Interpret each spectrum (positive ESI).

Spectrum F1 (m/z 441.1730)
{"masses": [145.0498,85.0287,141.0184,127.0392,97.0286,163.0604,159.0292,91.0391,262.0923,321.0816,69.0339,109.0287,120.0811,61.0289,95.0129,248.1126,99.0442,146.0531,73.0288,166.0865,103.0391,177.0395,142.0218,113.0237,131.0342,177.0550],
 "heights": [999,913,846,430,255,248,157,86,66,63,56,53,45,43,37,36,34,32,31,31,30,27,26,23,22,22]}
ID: C16H29N2O12+; most likely C16H25NO12 as [M+NH4]+. No structure assigned. RT = 36 s.
Peaks:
321.0816 C12H17O10+
262.0923 C10H16NO7+
163.0604 C6H11O5+
159.0292 C6H7O5+
145.0498 C6H9O4+
141.0184 C6H5O4+
127.0392 C6H7O3+
120.0811 C8H10N+
109.0287 C6H5O2+
97.0286 C5H5O2+
91.0391 C3H7O3+
85.0287 C4H5O2+
69.0339 C4H5O+
61.0289 C2H5O2+

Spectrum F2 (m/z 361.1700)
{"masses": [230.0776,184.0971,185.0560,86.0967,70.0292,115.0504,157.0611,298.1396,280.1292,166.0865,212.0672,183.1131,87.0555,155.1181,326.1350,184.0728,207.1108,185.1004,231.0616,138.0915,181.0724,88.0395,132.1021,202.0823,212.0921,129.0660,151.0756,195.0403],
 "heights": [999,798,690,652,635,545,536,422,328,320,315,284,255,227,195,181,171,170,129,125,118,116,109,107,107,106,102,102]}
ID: C14H25N4O7+; most likely C14H24N4O7 as [M+H]+. No structure assigned. RT = 42 s.
Peaks:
326.1350 C14H20N3O6+ loss of H2O + NH3
298.1396 C13H20N3O5+ loss of CH5NO2
280.1292 C13H18N3O4+ loss of CH7NO3
231.0616 C8H11N2O6+
230.0776 C8H12N3O5+
212.0921 C10H14NO4+
212.0672 C8H10N3O4+
202.0823 C7H12N3O4+
195.0403 C8H7N2O4+
185.0560 C7H9N2O4+
184.0971 C9H14NO3+
184.0728 C7H10N3O3+
183.1131 C9H15N2O2+
181.0724 C7H9N4O2+
166.0865 C9H12NO2+
157.0611 C6H9N2O3+
155.1181 C8H15N2O+
151.0756 C9H11O2+
138.0915 C8H12NO+
132.1021 C6H14NO2+
129.0660 C5H9N2O2+
115.0504 C4H7N2O2+
88.0395 C3H6NO2+
87.0555 C3H7N2O+
86.0967 C5H12N+
70.0292 C3H4NO+

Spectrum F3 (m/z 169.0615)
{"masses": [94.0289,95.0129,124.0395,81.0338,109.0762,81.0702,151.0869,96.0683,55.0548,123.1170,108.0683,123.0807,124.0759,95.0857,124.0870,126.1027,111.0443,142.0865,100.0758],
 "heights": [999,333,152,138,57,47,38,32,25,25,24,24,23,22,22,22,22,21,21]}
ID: C7H9N2O3+; most likely C7H8N2O3 as [M+H]+. No structure assigned. RT = 44 s.
Ranked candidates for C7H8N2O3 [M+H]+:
20% 2-(1H-pyrrole-2-carbonylamino)acetic acid, O=C(O)CNC(=O)c1ccc[nH]1
80% none of these
Peaks:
124.0395 C6H6NO2+ loss of CH3NO
95.0129 C5H3O2+ loss of C2H6N2O
94.0289 C5H4NO+ loss of C2H5NO2
81.0702 C6H9+ loss of CN2O3
81.0338 C5H5O+ loss of C2H4N2O2

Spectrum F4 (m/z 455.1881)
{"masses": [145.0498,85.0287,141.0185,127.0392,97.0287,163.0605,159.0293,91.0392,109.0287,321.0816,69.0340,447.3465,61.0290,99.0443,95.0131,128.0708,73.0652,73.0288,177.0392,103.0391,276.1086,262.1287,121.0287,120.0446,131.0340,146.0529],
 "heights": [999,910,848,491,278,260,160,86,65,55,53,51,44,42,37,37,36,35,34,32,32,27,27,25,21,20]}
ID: C17H31N2O12+; most likely C17H27NO12 as [M+NH4]+. No structure assigned. Likely class: Organooxygen compounds. RT = 44 s.
Peaks:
321.0816 C12H17O10+
163.0605 C6H11O5+
159.0293 C6H7O5+
145.0498 C6H9O4+
141.0185 C6H5O4+
127.0392 C6H7O3+
109.0287 C6H5O2+
99.0443 C5H7O2+
97.0287 C5H5O2+
91.0392 C3H7O3+
85.0287 C4H5O2+
69.0340 C4H5O+
61.0290 C2H5O2+

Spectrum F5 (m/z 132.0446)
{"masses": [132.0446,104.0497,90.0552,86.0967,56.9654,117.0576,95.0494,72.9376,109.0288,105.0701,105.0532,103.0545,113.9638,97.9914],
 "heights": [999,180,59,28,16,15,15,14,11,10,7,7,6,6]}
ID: The ion is C8H6NO+. Another ion of the same compound would help confirm this. RT = 61 s.
Peaks:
132.0446 C8H6NO+ (precursor)
104.0497 C7H6N+ loss of CO

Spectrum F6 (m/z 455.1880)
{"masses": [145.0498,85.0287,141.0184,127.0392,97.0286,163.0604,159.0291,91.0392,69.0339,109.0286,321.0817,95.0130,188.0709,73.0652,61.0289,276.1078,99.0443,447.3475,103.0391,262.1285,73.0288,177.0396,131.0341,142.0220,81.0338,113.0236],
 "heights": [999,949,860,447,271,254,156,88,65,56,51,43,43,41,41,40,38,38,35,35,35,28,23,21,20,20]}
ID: C17H31N2O12+; most likely C17H27NO12 as [M+NH4]+. No structure assigned. Likely class: Organooxygen compounds. RT = 65 s.
Peaks:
321.0817 C12H17O10+
188.0709 C11H10NO2+
163.0604 C6H11O5+
159.0291 C6H7O5+
145.0498 C6H9O4+
141.0184 C6H5O4+
127.0392 C6H7O3+
109.0286 C6H5O2+
97.0286 C5H5O2+
95.0130 C5H3O2+
91.0392 C3H7O3+
85.0287 C4H5O2+
73.0652 C4H9O+
69.0339 C4H5O+
61.0289 C2H5O2+

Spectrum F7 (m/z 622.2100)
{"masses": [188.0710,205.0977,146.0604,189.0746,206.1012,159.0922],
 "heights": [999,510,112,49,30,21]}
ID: No annotation. RT = 74 s

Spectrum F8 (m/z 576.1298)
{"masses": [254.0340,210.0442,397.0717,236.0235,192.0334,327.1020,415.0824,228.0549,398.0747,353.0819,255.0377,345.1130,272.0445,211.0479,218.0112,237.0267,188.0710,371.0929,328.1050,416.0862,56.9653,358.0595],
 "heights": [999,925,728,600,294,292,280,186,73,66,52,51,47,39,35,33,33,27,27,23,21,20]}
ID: Unassigned. RT = 75 s

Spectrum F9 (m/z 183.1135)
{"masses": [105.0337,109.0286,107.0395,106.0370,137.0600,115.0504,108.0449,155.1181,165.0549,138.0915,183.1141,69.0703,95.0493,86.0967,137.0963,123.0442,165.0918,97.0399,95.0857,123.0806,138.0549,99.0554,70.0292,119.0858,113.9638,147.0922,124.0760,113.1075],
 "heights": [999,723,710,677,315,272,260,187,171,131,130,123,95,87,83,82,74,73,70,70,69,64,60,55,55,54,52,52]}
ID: The ion is C9H15N2O2+. Possibly formed in the source. RT = 88 s.
Peaks:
183.1141 C9H15N2O2+ (precursor)
155.1181 C8H15N2O+ loss of CO
147.0922 C9H11N2+ loss of 2 H2O
138.0915 C8H12NO+ loss of CH3NO
138.0549 C7H8NO2+ loss of C2H7N
137.0600 C8H9O2+ loss of CH6N2
124.0760 C7H10NO+ loss of C2H5NO
123.0806 C8H11O+ loss of CH4N2O
123.0442 C7H7O2+ loss of C2H8N2
115.0504 C4H7N2O2+ loss of C5H8
113.1075 C6H13N2+ loss of C3H2O2
109.0286 C6H5O2+ loss of C3H10N2
105.0337 C7H5O+ loss of C2H10N2O
99.0554 C4H7N2O+ loss of C5H8O
97.0399 C4H5N2O+ loss of C5H10O
95.0857 C7H11+ loss of C2H4N2O2
95.0493 C6H7O+ loss of C3H8N2O
86.0967 C5H12N+ loss of C4H3NO2
70.0292 C3H4NO+
69.0703 C5H9+

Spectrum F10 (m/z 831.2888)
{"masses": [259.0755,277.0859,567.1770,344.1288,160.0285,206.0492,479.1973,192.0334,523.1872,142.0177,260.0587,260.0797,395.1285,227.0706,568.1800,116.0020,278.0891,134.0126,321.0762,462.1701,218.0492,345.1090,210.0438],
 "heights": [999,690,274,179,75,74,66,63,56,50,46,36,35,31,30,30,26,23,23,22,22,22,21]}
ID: Unassigned. RT = 89 s

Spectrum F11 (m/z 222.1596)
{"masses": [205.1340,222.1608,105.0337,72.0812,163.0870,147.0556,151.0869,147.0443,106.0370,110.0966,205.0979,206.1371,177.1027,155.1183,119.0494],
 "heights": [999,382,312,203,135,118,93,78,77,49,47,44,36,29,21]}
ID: C12H20N3O+; most likely C12H19N3O as [M+H]+. No structure assigned. RT = 91 s.
Peaks:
222.1608 C12H20N3O+ (precursor)
205.1340 C12H17N2O+ loss of NH3
163.0870 C9H11N2O+ loss of C3H9N
151.0869 C8H11N2O+ loss of C4H9N
110.0966 C7H12N+
105.0337 C7H5O+
72.0812 C4H10N+

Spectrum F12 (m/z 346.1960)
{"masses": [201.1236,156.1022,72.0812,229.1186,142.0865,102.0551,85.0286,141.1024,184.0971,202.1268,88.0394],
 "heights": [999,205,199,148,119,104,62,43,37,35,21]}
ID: C15H28N3O6+; most likely C15H27N3O6 as [M+H]+. No structure assigned. Likely class: Polypeptides. RT = 104 s.
Ranked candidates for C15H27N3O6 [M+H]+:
7% COC(=O)CC(N)C(=O)NC(C(=O)NC(C(=O)O)C(C)C)C(C)C (in silico)
3% Asp-Leu-Val, CC(C)CC(NC(=O)C(N)CC(=O)O)C(=O)NC(C(=O)O)C(C)C
90% none of these
Peaks:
229.1186 C10H17N2O4+
201.1236 C9H17N2O3+
156.1022 C8H14NO2+
142.0865 C7H12NO2+
141.1024 C7H13N2O+
102.0551 C4H8NO2+
85.0286 C4H5O2+
72.0812 C4H10N+

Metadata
Sample origin: Homo sapiens
Instrument: Q Exactive
Preparation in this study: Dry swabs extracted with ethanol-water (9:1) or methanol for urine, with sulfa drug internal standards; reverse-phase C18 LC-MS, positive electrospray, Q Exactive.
Sample metadata: extract: methanol; clinical group: healthy; material: urine; method: C18 positive ESI, Q Exactive
Dataset: Amerindians UrbanizationGradient
Tags: feces, urine, skin, urban
